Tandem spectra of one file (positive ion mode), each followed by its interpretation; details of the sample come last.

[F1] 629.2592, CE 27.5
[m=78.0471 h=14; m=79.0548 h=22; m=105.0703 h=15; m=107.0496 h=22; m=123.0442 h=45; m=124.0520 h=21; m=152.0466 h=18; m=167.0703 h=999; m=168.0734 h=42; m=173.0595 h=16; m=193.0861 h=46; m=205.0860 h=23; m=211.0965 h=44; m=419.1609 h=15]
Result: Ion formula C33H41O12+; adduct and structure open. Likely class: Furanoid lignans.
Annotated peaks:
211.0965 = C11H15O4+
193.0861 = C11H13O3+
167.0703 = C9H11O3+
123.0442 = C7H7O2+

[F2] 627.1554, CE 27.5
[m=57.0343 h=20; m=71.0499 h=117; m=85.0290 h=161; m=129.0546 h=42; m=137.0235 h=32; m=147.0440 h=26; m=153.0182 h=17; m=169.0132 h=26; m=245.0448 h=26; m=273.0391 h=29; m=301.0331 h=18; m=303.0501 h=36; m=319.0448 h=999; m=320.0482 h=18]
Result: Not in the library, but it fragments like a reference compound (CC1OC(OCC2OC(Oc3c(-c4cccc(O)c4O)oc4cc(O)cc(O)c4c3=O)C(O)C(O)C2O)C(O)C(O)C1O) offset by +15.9949 = +O. Likely C27H30O17, observed as [M+H]+. Reads as an extra oxygen (hydroxylated or oxidized form). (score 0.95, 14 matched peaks).
Annotated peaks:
319.0448 = C15H11O8+
303.0501 = C15H11O7+
273.0391 = C14H9O6+
245.0448 = C13H9O5+
169.0132 = C7H5O5+
153.0182 = C7H5O4+
137.0235 = C7H5O3+
129.0546 = C6H9O3+
85.0290 = C4H5O2+
71.0499 = C4H7O+
57.0343 = C3H5O+

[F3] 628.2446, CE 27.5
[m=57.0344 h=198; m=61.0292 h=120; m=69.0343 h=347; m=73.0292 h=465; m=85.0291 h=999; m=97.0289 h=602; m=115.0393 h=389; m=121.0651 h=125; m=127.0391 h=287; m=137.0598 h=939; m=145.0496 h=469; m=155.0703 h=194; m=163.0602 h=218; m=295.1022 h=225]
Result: Ion C25H42NO17+, likely [M+NH4]+ of C25H38O17; structure open.
Annotated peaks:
295.1022 = C11H19O9+
163.0602 = C6H11O5+
155.0703 = C8H11O3+
145.0496 = C6H9O4+
137.0598 = C8H9O2+
127.0391 = C6H7O3+
121.0651 = C8H9O+
115.0393 = C5H7O3+
97.0289 = C5H5O2+
85.0291 = C4H5O2+
73.0292 = C3H5O2+
69.0343 = C4H5O+
61.0292 = C2H5O2+
57.0344 = C3H5O+

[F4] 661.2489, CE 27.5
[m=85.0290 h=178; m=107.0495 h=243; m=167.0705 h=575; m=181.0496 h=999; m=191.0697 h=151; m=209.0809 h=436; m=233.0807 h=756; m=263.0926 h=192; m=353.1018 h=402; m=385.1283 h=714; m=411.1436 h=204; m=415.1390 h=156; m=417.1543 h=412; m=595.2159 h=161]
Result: Ion C33H41O14+, likely [M+H]+ of C33H40O14; structure open. Likely class: Furanoid lignans.
Candidates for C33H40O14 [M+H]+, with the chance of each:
0.06 COc1cc(C(=O)C2COC(c3cc(OC)c(OC(CO)C(O)c4cc(OC)c(O)c(OC)c4)c(OC)c3)C2CO)cc(OC)c1O (in silico)
0.04 COc1cc(C(O)C(CO)Oc2c(OC)cc(C3OCC4C3COC4(O)c3cc(OC)c(O)c(OC)c3)cc2OC)cc(OC)c1O (in silico)
0.90 none of these
Annotated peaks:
417.1543 = C22H25O8+
415.1390 = C22H23O8+
411.1436 = C23H23O7+
385.1283 = C21H21O7+
353.1018 = C20H17O6+
263.0926 = C14H15O5+
233.0807 = C13H13O4+
209.0809 = C11H13O4+
191.0697 = C11H11O3+
181.0496 = C9H9O4+
167.0705 = C9H11O3+
107.0495 = C7H7O+
85.0290 = C4H5O2+

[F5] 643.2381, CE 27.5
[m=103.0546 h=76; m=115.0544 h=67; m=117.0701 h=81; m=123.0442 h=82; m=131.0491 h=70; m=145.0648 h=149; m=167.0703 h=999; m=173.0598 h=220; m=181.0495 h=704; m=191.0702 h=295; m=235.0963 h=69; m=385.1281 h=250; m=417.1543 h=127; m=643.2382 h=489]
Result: Ion C33H39O13+, likely [M+H]+ of C33H38O13; structure open. Likely class: Furanoid lignans.
Annotated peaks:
643.2382 = C33H39O13+ precursor
417.1543 = C22H25O8+
385.1281 = C21H21O7+
235.0963 = C13H15O4+
191.0702 = C11H11O3+
181.0495 = C9H9O4+
173.0598 = C11H9O2+
167.0703 = C9H11O3+
145.0648 = C10H9O+
131.0491 = C9H7O+
123.0442 = C7H7O2+
117.0701 = C9H9+
115.0544 = C9H7+
103.0546 = C8H7+

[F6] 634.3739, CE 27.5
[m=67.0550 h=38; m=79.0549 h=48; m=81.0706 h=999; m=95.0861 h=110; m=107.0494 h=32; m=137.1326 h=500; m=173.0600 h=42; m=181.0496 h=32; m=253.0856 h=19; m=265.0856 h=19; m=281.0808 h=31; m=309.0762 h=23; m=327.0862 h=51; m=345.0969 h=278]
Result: Ion C38H52NO7+, likely [M+NH4]+ of C38H48O7; structure open.
Annotated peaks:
345.0969 = C18H17O7+
327.0862 = C18H15O6+
173.0600 = C11H9O2+
137.1326 = C10H17+
95.0861 = C7H11+
81.0706 = C6H9+
79.0549 = C6H7+

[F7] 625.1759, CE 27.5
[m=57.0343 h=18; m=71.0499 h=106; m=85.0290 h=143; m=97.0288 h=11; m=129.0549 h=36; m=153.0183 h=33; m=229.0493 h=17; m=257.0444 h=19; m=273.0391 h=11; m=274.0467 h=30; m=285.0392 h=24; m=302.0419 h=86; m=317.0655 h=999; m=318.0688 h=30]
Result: Ion formula C28H33O16+; adduct and structure open. Likely class: Flavonoids.
Annotated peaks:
317.0655 = C16H13O7+
85.0290 = C4H5O2+
71.0499 = C4H7O+

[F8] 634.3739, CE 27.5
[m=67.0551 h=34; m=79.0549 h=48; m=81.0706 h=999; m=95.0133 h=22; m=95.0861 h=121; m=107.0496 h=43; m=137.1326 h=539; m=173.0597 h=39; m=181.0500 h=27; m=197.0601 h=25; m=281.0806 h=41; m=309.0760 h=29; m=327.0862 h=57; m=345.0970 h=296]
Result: Ion C38H52NO7+, likely [M+NH4]+ of C38H48O7; structure open.
Annotated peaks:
345.0970 = C18H17O7+
327.0862 = C18H15O6+
281.0806 = C17H13O4+
137.1326 = C10H17+
107.0496 = C7H7O+
95.0861 = C7H11+
81.0706 = C6H9+
79.0549 = C6H7+

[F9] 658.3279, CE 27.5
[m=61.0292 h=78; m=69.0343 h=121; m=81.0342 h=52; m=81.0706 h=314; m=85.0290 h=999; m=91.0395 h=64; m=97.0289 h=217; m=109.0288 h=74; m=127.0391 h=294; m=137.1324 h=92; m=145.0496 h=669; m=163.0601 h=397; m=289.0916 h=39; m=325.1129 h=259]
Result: Ion C28H52NO16+, likely [M+NH4]+ of C28H48O16; structure open.
Annotated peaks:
325.1129 = C12H21O10+
163.0601 = C6H11O5+
145.0496 = C6H9O4+
137.1324 = C10H17+
127.0391 = C6H7O3+
109.0288 = C6H5O2+
97.0289 = C5H5O2+
91.0395 = C3H7O3+
85.0290 = C4H5O2+
81.0706 = C6H9+
81.0342 = C5H5O+
69.0343 = C4H5O+
61.0292 = C2H5O2+

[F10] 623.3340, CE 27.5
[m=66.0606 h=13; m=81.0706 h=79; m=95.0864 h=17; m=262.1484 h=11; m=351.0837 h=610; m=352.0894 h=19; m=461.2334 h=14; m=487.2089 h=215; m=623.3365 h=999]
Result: Unassigned.

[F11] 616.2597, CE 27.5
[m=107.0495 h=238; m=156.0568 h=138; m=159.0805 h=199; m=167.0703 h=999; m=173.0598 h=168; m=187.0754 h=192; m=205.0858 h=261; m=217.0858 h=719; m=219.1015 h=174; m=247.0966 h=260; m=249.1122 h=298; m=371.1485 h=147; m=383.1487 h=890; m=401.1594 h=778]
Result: Ion C28H42NO14+, likely [M+NH4]+ of C28H38O14; structure open. Likely class: Lignan glycosides.
Annotated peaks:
249.1122 = C14H17O4+
247.0966 = C14H15O4+
219.1015 = C13H15O3+
217.0858 = C13H13O3+
205.0858 = C12H13O3+
187.0754 = C12H11O2+
173.0598 = C11H9O2+
167.0703 = C9H11O3+
159.0805 = C11H11O+
156.0568 = C11H8O+•
107.0495 = C7H7O+

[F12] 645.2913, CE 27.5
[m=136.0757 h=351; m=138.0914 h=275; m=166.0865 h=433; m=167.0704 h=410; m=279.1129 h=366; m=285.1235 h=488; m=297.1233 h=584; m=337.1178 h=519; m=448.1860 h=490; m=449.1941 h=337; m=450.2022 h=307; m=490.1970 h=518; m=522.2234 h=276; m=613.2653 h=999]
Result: Ion C35H41N4O8+, likely [M+H]+ of C35H40N4O8; structure open. Likely class: Tetrapyrroles and derivatives.
Candidates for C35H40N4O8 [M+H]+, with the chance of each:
0.43 C=CC1=C(C)C(Cc2[nH]c(C3c4[nH]c(Cc5[nH]c(C=O)c(C)c5CCO)c(C)c4C(=O)C3C(=O)OC)c(CCC(=O)O)c2C)NC1=O
0.57 none of these
Annotated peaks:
613.2653 = C34H37N4O7+ (CH4O lost)
522.2234 = C28H32N3O7+ (C7H9NO lost)
490.1970 = C27H28N3O6+ (C8H13NO2 lost)
450.2022 = C25H28N3O5+ (C10H13NO3 lost)
449.1941 = C22H29N2O8+ (C13H12N2 lost)
448.1860 = C25H26N3O5+ (C10H15NO3 lost)
337.1178 = C19H17N2O4+
297.1233 = C17H17N2O3+
285.1235 = C16H17N2O3+
279.1129 = C17H15N2O2+
167.0704 = C9H11O3+
166.0865 = C9H12NO2+
138.0914 = C8H12NO+
136.0757 = C8H10NO+

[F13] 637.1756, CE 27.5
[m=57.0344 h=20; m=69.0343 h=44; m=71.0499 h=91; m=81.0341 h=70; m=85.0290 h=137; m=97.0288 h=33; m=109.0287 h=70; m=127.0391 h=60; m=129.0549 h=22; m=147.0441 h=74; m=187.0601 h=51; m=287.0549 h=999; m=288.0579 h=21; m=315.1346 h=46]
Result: Ion formula C29H33O16+; adduct and structure open. Likely class: Flavonoids.
Annotated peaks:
287.0549 = C15H11O6+
187.0601 = C8H11O5+
147.0441 = C9H7O2+
127.0391 = C6H7O3+
109.0287 = C6H5O2+
85.0290 = C4H5O2+
81.0341 = C5H5O+
71.0499 = C4H7O+
69.0343 = C4H5O+

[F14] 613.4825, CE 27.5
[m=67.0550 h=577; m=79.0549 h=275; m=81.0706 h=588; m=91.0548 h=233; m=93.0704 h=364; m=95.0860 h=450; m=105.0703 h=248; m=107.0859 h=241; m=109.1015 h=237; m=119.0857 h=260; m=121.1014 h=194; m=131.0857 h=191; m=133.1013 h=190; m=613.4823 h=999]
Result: Ion C39H65O5+, likely [M+H]+ of C39H64O5; structure open. Likely class: Glycerolipids.
Annotated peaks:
613.4823 = C39H65O5+ precursor
133.1013 = C10H13+
131.0857 = C10H11+
121.1014 = C9H13+
119.0857 = C9H11+
109.1015 = C8H13+
107.0859 = C8H11+
105.0703 = C8H9+
95.0860 = C7H11+
93.0704 = C7H9+
91.0548 = C7H7+
81.0706 = C6H9+
79.0549 = C6H7+
67.0550 = C5H7+

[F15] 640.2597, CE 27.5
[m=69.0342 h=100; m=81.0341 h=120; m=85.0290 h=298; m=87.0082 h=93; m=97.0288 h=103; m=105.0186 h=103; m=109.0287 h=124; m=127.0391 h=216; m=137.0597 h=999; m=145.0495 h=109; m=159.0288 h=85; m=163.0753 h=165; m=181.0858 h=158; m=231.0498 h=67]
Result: Ion C30H42NO14+, likely [M+NH4]+ of C30H38O14; structure open.
Annotated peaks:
231.0498 = C9H11O7+
181.0858 = C10H13O3+
163.0753 = C10H11O2+
159.0288 = C6H7O5+
145.0495 = C6H9O4+
137.0597 = C8H9O2+
127.0391 = C6H7O3+
109.0287 = C6H5O2+
105.0186 = C3H5O4+
97.0288 = C5H5O2+
87.0082 = C3H3O3+
85.0290 = C4H5O2+
81.0341 = C5H5O+
69.0342 = C4H5O+

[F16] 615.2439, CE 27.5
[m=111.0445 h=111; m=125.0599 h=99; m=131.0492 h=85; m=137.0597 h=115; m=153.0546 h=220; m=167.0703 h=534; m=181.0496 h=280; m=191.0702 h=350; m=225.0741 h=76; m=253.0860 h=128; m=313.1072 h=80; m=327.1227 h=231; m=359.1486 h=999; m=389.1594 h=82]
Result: Ion C32H39O12+, likely [M+H]+ of C32H38O12; structure open.
Candidates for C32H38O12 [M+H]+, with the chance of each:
0.21 COc1cc(C(=O)C(CO)Oc2c(OC)cc(C3Oc4c(OC)cc(CCCO)cc4C3CO)cc2OC)cc(OC)c1O (in silico)
0.79 none of these
Annotated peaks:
389.1594 = C21H25O7+
359.1486 = C20H23O6+
327.1227 = C19H19O5+
313.1072 = C18H17O5+
253.0860 = C16H13O3+
191.0702 = C11H11O3+
181.0496 = C9H9O4+
167.0703 = C9H11O3+
153.0546 = C8H9O3+
137.0597 = C8H9O2+
131.0492 = C9H7O+
125.0599 = C7H9O2+
111.0445 = C6H7O2+

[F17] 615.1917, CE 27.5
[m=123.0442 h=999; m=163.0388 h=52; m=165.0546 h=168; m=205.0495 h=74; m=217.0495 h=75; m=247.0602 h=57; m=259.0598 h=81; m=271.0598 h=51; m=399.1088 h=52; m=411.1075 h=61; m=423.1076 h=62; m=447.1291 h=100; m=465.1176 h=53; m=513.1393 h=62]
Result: Ion C27H35O16+, likely [M+H]+ of C27H34O16; structure open.
Candidates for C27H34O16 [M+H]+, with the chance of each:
0.13 O=C(CCc1ccc(O)c(O)c1)c1c(O)c(C2OC(CO)C(O)C(O)C2O)c(O)c(C2OC(CO)C(O)C(O)C2O)c1O (in silico)
0.10 OCC1OC(c2c(O)c3c(c(C4OC(CO)C(O)C(O)C4O)c2O)OC(c2ccc(O)c(O)c2)C(O)C3)C(O)C(O)C1O
0.77 none of these
Annotated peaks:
513.1393 = C26H25O11+ (CH10O5 lost)
465.1176 = C25H21O9+ (C2H14O7 lost)
447.1291 = C22H23O10+ (C5H12O6 lost)
271.0598 = C15H11O5+
259.0598 = C14H11O5+
247.0602 = C13H11O5+
217.0495 = C12H9O4+
205.0495 = C11H9O4+
165.0546 = C9H9O3+
163.0388 = C9H7O3+
123.0442 = C7H7O2+

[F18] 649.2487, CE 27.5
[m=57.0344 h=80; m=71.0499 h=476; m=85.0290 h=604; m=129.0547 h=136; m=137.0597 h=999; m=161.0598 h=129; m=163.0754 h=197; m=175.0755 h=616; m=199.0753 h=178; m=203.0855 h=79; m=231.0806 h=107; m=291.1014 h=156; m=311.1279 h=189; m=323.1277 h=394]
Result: Ion formula C32H41O14+; adduct and structure open.
Annotated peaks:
323.1277 = C20H19O4+
311.1279 = C19H19O4+
291.1014 = C19H15O3+
231.0806 = C17H11O+
203.0855 = C16H11+
199.0753 = C13H11O2+
175.0755 = C11H11O2+
163.0754 = C10H11O2+
161.0598 = C10H9O2+
137.0597 = C8H9O2+
129.0547 = C6H9O3+
85.0290 = C4H5O2+
71.0499 = C4H7O+
57.0344 = C3H5O+

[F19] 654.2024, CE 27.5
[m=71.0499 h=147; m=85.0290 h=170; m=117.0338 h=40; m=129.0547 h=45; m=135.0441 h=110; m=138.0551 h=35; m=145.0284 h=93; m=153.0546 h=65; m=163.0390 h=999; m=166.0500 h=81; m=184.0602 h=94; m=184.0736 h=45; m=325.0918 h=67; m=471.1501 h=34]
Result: Ion formula probably C29H36NO16+.
Annotated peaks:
325.0918 = C15H17O8+
184.0602 = C8H10NO4+
166.0500 = C8H8NO3+
163.0390 = C9H7O3+
153.0546 = C8H9O3+
145.0284 = C9H5O2+
135.0441 = C8H7O2+
129.0547 = C6H9O3+
117.0338 = C8H5O+
85.0290 = C4H5O2+
71.0499 = C4H7O+

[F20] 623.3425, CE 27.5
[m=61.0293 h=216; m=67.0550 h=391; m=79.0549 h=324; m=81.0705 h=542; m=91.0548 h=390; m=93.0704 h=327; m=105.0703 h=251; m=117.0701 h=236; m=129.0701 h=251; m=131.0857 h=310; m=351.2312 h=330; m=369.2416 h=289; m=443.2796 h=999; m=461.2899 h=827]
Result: Ion formula C33H51O11+; adduct and structure open.
Annotated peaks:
461.2899 = C27H41O6+ (C6H10O5 lost)
443.2796 = C27H39O5+ (C6H12O6 lost)
369.2416 = C24H33O3+
351.2312 = C24H31O2+
131.0857 = C10H11+
129.0701 = C10H9+
117.0701 = C9H9+
105.0703 = C8H9+
93.0704 = C7H9+
91.0548 = C7H7+
81.0705 = C6H9+
79.0549 = C6H7+
67.0550 = C5H7+
61.0293 = C2H5O2+

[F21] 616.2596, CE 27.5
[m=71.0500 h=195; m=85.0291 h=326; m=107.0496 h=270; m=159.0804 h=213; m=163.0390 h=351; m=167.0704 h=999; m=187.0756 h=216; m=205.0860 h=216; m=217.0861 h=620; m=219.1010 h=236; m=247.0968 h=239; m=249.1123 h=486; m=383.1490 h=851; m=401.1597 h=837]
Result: Ion C28H42NO14+, likely [M+NH4]+ of C28H38O14; structure open. Likely class: Lignan glycosides.
Annotated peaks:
249.1123 = C14H17O4+
247.0968 = C14H15O4+
219.1010 = C13H15O3+
217.0861 = C13H13O3+
205.0860 = C12H13O3+
187.0756 = C12H11O2+
167.0704 = C9H11O3+
163.0390 = C9H7O3+
159.0804 = C11H11O+
107.0496 = C7H7O+
85.0291 = C4H5O2+
71.0500 = C4H7O+

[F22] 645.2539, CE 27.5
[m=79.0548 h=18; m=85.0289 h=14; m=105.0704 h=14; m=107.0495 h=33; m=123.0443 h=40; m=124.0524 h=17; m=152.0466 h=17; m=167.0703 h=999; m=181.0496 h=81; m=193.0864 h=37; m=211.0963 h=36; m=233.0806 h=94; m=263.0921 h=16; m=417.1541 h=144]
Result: Ion C33H41O13+, likely [M+H]+ of C33H40O13; structure open. Likely class: Furanoid lignans.
Candidates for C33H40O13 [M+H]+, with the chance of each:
0.05 COc1cc(C2OCC3C(c4cc(OC)c(OC(CO)C(O)c5ccc(OC)c(O)c5OC)c(OC)c4)OCC23)cc(OC)c1O
0.05 COc1cc(C(O)C(CO)Oc2c(OC)cc(C3OCC4C(c5cc(OC)c(O)c(OC)c5)OCC34)cc2OC)cc(OC)c1O
0.90 none of these
Annotated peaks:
417.1541 = C22H25O8+
233.0806 = C13H13O4+
181.0496 = C9H9O4+
167.0703 = C9H11O3+
123.0443 = C7H7O2+

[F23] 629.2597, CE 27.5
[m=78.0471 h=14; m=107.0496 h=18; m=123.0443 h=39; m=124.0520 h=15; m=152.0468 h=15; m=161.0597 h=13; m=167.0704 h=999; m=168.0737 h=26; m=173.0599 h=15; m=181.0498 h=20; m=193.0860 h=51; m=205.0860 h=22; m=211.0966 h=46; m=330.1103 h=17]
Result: Ion formula C33H41O12+; adduct and structure open. Likely class: Furanoid lignans.
Annotated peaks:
211.0966 = C11H15O4+
193.0860 = C11H13O3+
167.0704 = C9H11O3+

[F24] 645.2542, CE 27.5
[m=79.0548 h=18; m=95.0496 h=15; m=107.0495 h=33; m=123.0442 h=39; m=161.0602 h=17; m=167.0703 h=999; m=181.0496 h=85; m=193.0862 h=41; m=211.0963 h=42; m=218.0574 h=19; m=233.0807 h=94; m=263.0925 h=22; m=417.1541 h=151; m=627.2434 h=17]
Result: Ion C33H41O13+, likely [M+H]+ of C33H40O13; structure open. Likely class: Furanoid lignans.
Candidates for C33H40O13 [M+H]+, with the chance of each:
0.05 COc1cc(C2OCC3C(c4cc(OC)c(OC(CO)C(O)c5ccc(OC)c(O)c5OC)c(OC)c4)OCC23)cc(OC)c1O
0.05 COc1cc(C(O)C(CO)Oc2c(OC)cc(C3OCC4C(c5cc(OC)c(O)c(OC)c5)OCC34)cc2OC)cc(OC)c1O
0.90 none of these
Annotated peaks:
417.1541 = C22H25O8+
233.0807 = C13H13O4+
211.0963 = C11H15O4+
193.0862 = C11H13O3+
181.0496 = C9H9O4+
167.0703 = C9H11O3+

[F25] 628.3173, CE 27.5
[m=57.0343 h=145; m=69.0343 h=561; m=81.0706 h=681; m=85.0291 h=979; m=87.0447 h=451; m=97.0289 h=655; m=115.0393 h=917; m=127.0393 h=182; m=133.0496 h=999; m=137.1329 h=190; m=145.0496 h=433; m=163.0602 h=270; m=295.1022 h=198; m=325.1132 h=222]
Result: Ion C27H50NO15+, likely [M+NH4]+ of C27H46O15; structure open.
Annotated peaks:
325.1132 = C12H21O10+
295.1022 = C11H19O9+
163.0602 = C6H11O5+
145.0496 = C6H9O4+
137.1329 = C10H17+
133.0496 = C5H9O4+
127.0393 = C6H7O3+
115.0393 = C5H7O3+
97.0289 = C5H5O2+
87.0447 = C4H7O2+
85.0291 = C4H5O2+
81.0706 = C6H9+
69.0343 = C4H5O+
57.0343 = C3H5O+

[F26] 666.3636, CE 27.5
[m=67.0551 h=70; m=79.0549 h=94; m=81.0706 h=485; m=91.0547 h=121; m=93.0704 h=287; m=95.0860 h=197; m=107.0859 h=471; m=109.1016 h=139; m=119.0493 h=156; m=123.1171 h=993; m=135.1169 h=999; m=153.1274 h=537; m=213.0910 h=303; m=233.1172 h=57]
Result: Ion C38H52NO9+, likely [M+NH4]+ of C38H48O9; structure open.
Annotated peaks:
233.1172 = C14H17O3+
213.0910 = C14H13O2+
153.1274 = C10H17O+
135.1169 = C10H15+
123.1171 = C9H15+
119.0493 = C8H7O+
109.1016 = C8H13+
107.0859 = C8H11+
95.0860 = C7H11+
93.0704 = C7H9+
91.0547 = C7H7+
81.0706 = C6H9+
79.0549 = C6H7+
67.0551 = C5H7+

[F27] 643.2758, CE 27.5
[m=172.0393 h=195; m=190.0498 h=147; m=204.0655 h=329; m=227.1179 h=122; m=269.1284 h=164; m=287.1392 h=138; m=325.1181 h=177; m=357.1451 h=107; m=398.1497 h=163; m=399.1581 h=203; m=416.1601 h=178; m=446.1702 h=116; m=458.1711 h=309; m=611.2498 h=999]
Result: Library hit: Ep-PxB-6; C35H38N4O8; [M+H]+; C(Cc1c(C2c3[nH]c(Cc4[nH]c(C=O)c(C)c4CCO)c(C)c3C(=O)C2C(=O)OC)[nH]c(C=C2NC(=O)C(C=C)=C2C)c1C)C(=O)O.
Annotated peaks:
611.2498 = C34H35N4O7+ (CH4O lost)
458.1711 = C26H24N3O5+ (C9H15NO3 lost)
446.1702 = C25H24N3O5+ (C10H15NO3 lost)
416.1601 = C24H22N3O4+
399.1581 = C24H21N3O3+•
398.1497 = C24H20N3O3+
357.1451 = C19H21N2O5+
325.1181 = C18H17N2O4+
287.1392 = C16H19N2O3+
269.1284 = C16H17N2O2+
227.1179 = C14H15N2O+
204.0655 = C11H10NO3+
190.0498 = C10H8NO3+
172.0393 = C10H6NO2+

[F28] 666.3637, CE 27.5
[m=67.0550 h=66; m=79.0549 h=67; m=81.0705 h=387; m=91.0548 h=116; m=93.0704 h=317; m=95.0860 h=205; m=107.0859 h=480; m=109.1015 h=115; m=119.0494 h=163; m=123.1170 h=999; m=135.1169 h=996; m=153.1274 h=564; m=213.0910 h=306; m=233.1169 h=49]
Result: Ion C38H52NO9+, likely [M+NH4]+ of C38H48O9; structure open.
Annotated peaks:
233.1169 = C14H17O3+
213.0910 = C14H13O2+
153.1274 = C10H17O+
135.1169 = C10H15+
123.1170 = C9H15+
119.0494 = C8H7O+
109.1015 = C8H13+
107.0859 = C8H11+
95.0860 = C7H11+
93.0704 = C7H9+
91.0548 = C7H7+
81.0705 = C6H9+
79.0549 = C6H7+
67.0550 = C5H7+

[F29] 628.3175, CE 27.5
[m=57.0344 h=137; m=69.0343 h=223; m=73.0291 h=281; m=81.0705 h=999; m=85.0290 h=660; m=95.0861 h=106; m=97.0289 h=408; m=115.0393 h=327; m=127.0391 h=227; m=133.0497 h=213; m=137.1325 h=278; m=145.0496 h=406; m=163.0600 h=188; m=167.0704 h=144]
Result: Ion C27H50NO15+, likely [M+NH4]+ of C27H46O15; structure open.
Annotated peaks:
167.0704 = C9H11O3+
163.0600 = C6H11O5+
145.0496 = C6H9O4+
137.1325 = C10H17+
133.0497 = C5H9O4+
127.0391 = C6H7O3+
115.0393 = C5H7O3+
97.0289 = C5H5O2+
95.0861 = C7H11+
85.0290 = C4H5O2+
81.0705 = C6H9+
73.0291 = C3H5O2+
69.0343 = C4H5O+
57.0344 = C3H5O+

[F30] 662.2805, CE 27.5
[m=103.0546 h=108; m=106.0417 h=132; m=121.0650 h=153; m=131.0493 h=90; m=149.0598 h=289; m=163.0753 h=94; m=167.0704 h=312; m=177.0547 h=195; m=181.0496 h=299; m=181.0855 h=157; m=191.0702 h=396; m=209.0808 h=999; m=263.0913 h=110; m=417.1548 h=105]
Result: Ion C33H44NO13+, likely [M+NH4]+ of C33H40O13; structure open.
Annotated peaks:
417.1548 = C22H25O8+
263.0913 = C14H15O5+
209.0808 = C11H13O4+
191.0702 = C11H11O3+
181.0855 = C10H13O3+
181.0496 = C9H9O4+
177.0547 = C10H9O3+
167.0704 = C9H11O3+
163.0753 = C10H11O2+
149.0598 = C9H9O2+
131.0493 = C9H7O+
121.0650 = C8H9O+
106.0417 = C7H6O+•
103.0546 = C8H7+

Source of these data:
Organism listed for the study: Michelia maudiae
Mass spectrometer: Q Exactive
Dataset: Reference metabolome of Michelia maudiae, several tissues, redundant spectra removed
